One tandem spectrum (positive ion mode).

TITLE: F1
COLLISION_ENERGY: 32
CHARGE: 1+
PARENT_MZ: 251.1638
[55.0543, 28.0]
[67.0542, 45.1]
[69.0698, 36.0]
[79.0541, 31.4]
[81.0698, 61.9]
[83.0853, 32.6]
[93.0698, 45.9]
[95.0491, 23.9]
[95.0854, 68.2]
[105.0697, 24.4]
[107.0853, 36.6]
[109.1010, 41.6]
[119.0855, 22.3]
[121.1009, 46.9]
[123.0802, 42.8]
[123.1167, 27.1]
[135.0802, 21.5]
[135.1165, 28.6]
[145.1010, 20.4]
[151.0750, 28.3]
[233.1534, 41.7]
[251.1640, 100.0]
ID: The ion is C15H23O3+. (p = 1.00). Retention time: 0.1 min.
Peak assignments: 251.1640 C15H23O3+ precursor; 233.1534 C15H21O2+ (H2O lost); 151.0750 C9H11O2+; 145.1010 C11H13+; 135.1165 C10H15+; 135.0802 C9H11O+; 119.0855 C9H11+; 109.1010 C8H13+; 107.0853 C8H11+; 105.0697 C8H9+; 95.0854 C7H11+; 95.0491 C6H7O+; 93.0698 C7H9+; 83.0853 C6H11+; 81.0698 C6H9+; 79.0541 C6H7+; 69.0698 C5H9+; 67.0542 C5H7+; 55.0543 C4H7+

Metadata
Organism or sample type: Mus musculus
Acquired on: Thermo Q Exactive HF hybrid Orbitrap
Material: liver
Medium: standard chow diet
Data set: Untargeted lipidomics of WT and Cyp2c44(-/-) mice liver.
